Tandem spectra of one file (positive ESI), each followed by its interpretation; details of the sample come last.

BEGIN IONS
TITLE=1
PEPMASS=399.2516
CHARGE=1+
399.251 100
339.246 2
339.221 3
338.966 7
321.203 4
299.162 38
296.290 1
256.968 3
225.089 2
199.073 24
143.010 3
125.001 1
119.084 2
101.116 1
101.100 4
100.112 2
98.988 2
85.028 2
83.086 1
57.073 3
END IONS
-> Best structure, with high confidence: Tri(butoxyethyl)phosphate, CCCCOCCOP(=O)(OCCOCCCC)OCCOCCCC (C18H39O7P, [M+H]+). Likely class: Organic phosphoric acids and derivatives. (p = 0.93). RT 1.2 min.
Chance of each structure for C18H39O7P [M+H]+: Tri(butoxyethyl)phosphate, CCCCOCCOP(=O)(OCCOCCCC)OCCOCCCC: 93%; something else: 7%
Fragment ions: 85.028 = C4H5O2+; 143.010 = C2H8O5P+; 199.073 = C6H16O5P+; 225.089 = C8H18O5P+; 299.162 = C12H28O6P+ from *OP(=O)(OCCOCCCC)OCCOCCCC; 399.251 = precursor

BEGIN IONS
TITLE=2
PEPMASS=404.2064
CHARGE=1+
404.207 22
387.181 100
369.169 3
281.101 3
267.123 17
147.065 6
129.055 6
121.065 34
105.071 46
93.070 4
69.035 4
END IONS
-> Ion C22H30NO6+, likely [M+NH4]+ of C22H26O6; structure open. (p = 0.99). RT 0.5 min.
Chance of each structure for C22H26O6 [M+NH4]+: Cc1ccc(C2OC3COC(c4ccc(C)cc4)OC3C(C(O)CO)O2)cc1: 47%; Cc1cccc(C2OC3COC(c4cccc(C)c4)OC3C(C(O)CO)O2)c1: 6%; Cc1ccccc1C1OC2COC(c3ccccc3C)OC2C(C(O)CO)O1: 5%; Cc1ccc(C2OCC(C3OC(c4ccc(C)cc4)OC3C(O)CO)O2)cc1: 4%; something else: 38%
Fragment ions: 93.070 = C7H9+; 105.071 = C8H9+; 121.065 = C8H9O+; 129.055 = C6H9O3+; 147.065 = C6H11O4+; 267.123 = C14H19O5+; 387.181 = C22H27O6+ (loss of NH3); 404.207 = precursor

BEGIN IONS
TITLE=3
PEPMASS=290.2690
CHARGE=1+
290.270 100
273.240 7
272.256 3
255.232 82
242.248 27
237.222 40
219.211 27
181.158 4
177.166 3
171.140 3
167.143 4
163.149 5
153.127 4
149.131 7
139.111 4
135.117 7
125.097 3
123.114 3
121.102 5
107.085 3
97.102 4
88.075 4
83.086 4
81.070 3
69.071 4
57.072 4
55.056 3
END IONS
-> The ion is C16H36NO3+. (p = 1.00). RT 0.8 min.
Fragment ions: 69.071 = C5H9+; 83.086 = C6H11+; 97.102 = C7H13+; 121.102 = C9H13+; 135.117 = C10H15+; 139.111 = C9H15O+; 153.127 = C10H17O+; 219.211 = C16H27+ (loss of H9NO3); 237.222 = C16H29O+ (loss of 2 H2O + NH3); 242.248 = C15H32NO+ (loss of CH4O2); 255.232 = C16H31O2+ (loss of H2O + NH3); 290.270 = precursor

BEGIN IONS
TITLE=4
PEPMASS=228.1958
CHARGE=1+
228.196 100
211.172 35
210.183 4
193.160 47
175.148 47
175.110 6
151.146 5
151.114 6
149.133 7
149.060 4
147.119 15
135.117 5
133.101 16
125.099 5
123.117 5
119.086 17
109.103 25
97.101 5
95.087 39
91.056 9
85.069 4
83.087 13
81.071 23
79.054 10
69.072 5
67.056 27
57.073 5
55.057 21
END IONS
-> The ion is C13H26NO2+. Likely class: Fatty Acyls. (p = 1.00). RT 0.5 min.
Fragment ions: 79.054 = C6H7+; 81.071 = C6H9+; 83.087 = C6H11+; 95.087 = C7H11+; 97.101 = C7H13+; 119.086 = C9H11+; 123.117 = C9H15+; 133.101 = C10H13+ (loss of C3H13NO2); 135.117 = C10H15+ (loss of C3H11NO2); 149.133 = C11H17+ (loss of C2H9NO2); 175.148 = C13H19+ (loss of 2 H2O + NH3); 193.160 = C13H21O+ (loss of H2O + NH3); 228.196 = precursor

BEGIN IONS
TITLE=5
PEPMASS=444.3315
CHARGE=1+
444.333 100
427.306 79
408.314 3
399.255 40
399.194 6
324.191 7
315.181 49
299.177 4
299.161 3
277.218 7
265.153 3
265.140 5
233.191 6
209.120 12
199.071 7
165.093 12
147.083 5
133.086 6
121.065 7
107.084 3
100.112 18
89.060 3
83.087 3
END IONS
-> The ion is C24H46NO6+. Likely class: Benzene and substituted derivatives. (p = 1.00). RT 1.2 min.
Fragment ions: 121.065 = C8H9O+; 209.120 = C15H15N+•; 233.191 = C16H25O+; 315.181 = C16H27O6+; 408.314 = C24H42NO4+ (loss of 2 H2O); 427.306 = C24H43O6+ (loss of NH3); 444.333 = precursor

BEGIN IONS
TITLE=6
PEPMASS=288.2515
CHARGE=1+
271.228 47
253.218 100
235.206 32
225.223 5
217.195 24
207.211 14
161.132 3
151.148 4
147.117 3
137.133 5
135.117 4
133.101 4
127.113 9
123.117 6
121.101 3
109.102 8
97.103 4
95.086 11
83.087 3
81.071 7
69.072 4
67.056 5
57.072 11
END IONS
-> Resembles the [M+NH4]+ spectrum of Neodihydroprotolichesterinic acid (CC1C(=O)OC(CCCCCCCCCC(C)(C)C)C1C(=O)O, m/z 344.2795); the precursor differs by -C3H4O. So [M+NH4]+ of C16H30O3. Treat the relationship as a lead only. RT 0.8 min.
Fragment ions: 81.071 = C6H9+; 83.087 = C6H11+; 95.086 = C7H11+; 97.103 = C7H13+; 109.102 = C8H13+; 121.101 = C9H13+; 123.117 = C9H15+; 133.101 = C10H13+; 135.117 = C10H15+; 137.133 = C10H17+; 147.117 = C11H15+; 151.148 = C11H19+; 207.211 = C15H27+ (loss of CH7NO3); 217.195 = C16H25+ (loss of H9NO3); 225.223 = C15H29O+ (loss of CH5NO2); 235.206 = C16H27O+ (loss of 2 H2O + NH3); 253.218 = C16H29O2+ (loss of H2O + NH3); 271.228 = C16H31O3+ (loss of NH3)

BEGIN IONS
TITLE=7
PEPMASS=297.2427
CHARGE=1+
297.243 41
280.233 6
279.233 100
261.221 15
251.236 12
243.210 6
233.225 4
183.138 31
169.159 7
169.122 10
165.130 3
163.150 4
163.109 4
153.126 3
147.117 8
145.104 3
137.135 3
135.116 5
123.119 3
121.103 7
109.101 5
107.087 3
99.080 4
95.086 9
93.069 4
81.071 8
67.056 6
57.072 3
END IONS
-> Ion C18H33O3+, likely [M+H]+ of C18H32O3; structure open. (p = 0.82). RT 0.8 min.
Fragment ions: 81.071 = C6H9+; 95.086 = C7H11+; 109.101 = C8H13+; 121.103 = C9H13+; 135.116 = C10H15+; 147.117 = C11H15+; 169.122 = C10H17O2+; 169.159 = C11H21O+; 183.138 = C11H19O2+; 261.221 = C18H29O+ (loss of 2 H2O); 279.233 = C18H31O2+ (loss of H2O); 297.243 = precursor

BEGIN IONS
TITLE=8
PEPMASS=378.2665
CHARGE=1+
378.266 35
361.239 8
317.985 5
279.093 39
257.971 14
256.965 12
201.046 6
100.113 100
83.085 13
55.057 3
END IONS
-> Ion C22H36NO4+, likely [M+H]+ of C22H35NO4; structure open. Likely class: Benzene and substituted derivatives. (p = 0.92). RT 1.2 min.
Fragment ions: 83.085 = C6H11+; 100.113 = C6H14N+; 361.239 = C22H33O4+ (loss of NH3); 378.266 = precursor

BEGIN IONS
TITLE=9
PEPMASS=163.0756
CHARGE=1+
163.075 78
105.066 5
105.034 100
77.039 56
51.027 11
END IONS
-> The ion is C10H11O2+. (p = 1.00). RT 1.0 min.
Chance of each structure: Allyl benzoate, C=CCOC(=O)c1ccccc1 as [M+H]+: 32%; Benzoylacetone, CC(=O)CC(=O)c1ccccc1 as [M+H]+: 7%; cyclopropyl benzoate, O=C(OC1CC1)c1ccccc1 as [M+H]+: 4%; 3-hydroxypropyl benzoate, O=C(OCCCO)c1ccccc1 as [M+H-H2O]+: 3%; 2-hydroxypropyl benzoate, CC(O)COC(=O)c1ccccc1 as [M+H-H2O]+: 3%; something else: 51%
Fragment ions: 77.039 = C6H5+ (loss of C4H6O2); 105.034 = C7H5O+ (loss of C3H6O); 163.075 = precursor

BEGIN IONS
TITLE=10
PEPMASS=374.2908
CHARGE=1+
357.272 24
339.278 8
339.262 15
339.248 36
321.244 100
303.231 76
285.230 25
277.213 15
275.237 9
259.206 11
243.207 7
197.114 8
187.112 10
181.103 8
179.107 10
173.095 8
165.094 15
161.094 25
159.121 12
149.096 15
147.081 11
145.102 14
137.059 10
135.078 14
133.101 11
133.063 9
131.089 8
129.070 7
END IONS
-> The ion is C20H40NO5+. (p = 0.96). RT 0.5 min.
Fragment ions: 129.070 = C10H9+; 133.101 = C10H13+; 145.102 = C11H13+; 147.081 = C10H11O+; 149.096 = C10H13O+; 179.107 = C11H15O2+; 187.112 = C13H15O+; 259.206 = C18H27O+; 275.237 = C19H31O+ (loss of CH9NO4); 303.231 = C20H31O2+ (loss of H9NO3); 321.244 = C20H33O3+ (loss of 2 H2O + NH3)

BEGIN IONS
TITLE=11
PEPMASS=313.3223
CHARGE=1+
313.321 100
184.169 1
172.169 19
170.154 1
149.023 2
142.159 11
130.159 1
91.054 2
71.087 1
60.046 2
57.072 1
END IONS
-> Ion C19H41N2O+, likely [M+H]+ of C19H40N2O; structure open. Likely class: Carboxylic acids and derivatives. (p = 0.98). RT 1.3 min.
Chance of each structure for C19H40N2O [M+H]+: CCCCCCCCNCCC(=O)NCCCCCCCC (in silico): 10%; something else: 90%
Fragment ions: 91.054 = C7H7+; 142.159 = C9H20N+; 172.169 = C10H22NO+; 313.321 = precursor

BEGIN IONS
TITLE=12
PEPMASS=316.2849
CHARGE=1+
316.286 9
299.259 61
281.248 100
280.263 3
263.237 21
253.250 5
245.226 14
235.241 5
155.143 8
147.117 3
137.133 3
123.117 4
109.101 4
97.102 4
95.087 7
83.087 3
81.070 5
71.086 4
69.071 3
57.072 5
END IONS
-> Ion C18H38NO3+, likely [M+NH4]+ of C18H34O3; structure open. Likely class: Fatty Acyls. (p = 0.98). RT 1.1 min.
Chance of each structure for C18H34O3 [M+NH4]+: 10-Oxooctadecanoic acid, CCCCCCCCC(=O)CCCCCCCCC(=O)O: 19%; FA 18:1+1O, CCCCCCCCC1OC1CCCCCCCC(=O)O: 13%; 9-Oxooctadecanoic acid, CCCCCCCCCC(=O)CCCCCCCC(=O)O: 10%; 8-oxo-octadecanoic acid, CCCCCCCCCCC(=O)CCCCCCC(=O)O: 3%; 12-Oxooctadecanoic acid, CCCCCCC(=O)CCCCCCCCCCC(=O)O: 3%; something else: 52%
Fragment ions: 71.086 = C5H11+; 81.070 = C6H9+; 95.087 = C7H11+; 123.117 = C9H15+; 155.143 = C10H19O+; 235.241 = C17H31+ (loss of CH7NO3); 245.226 = C18H29+ (loss of H9NO3); 263.237 = C18H31O+ (loss of 2 H2O + NH3); 281.248 = C18H33O2+ (loss of H2O + NH3); 299.259 = C18H35O3+ (loss of NH3); 316.286 = precursor

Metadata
Species: Homo sapiens
Method: positive mode QTOF
Strain: Huh-7
Material: cultured liver cells
Title: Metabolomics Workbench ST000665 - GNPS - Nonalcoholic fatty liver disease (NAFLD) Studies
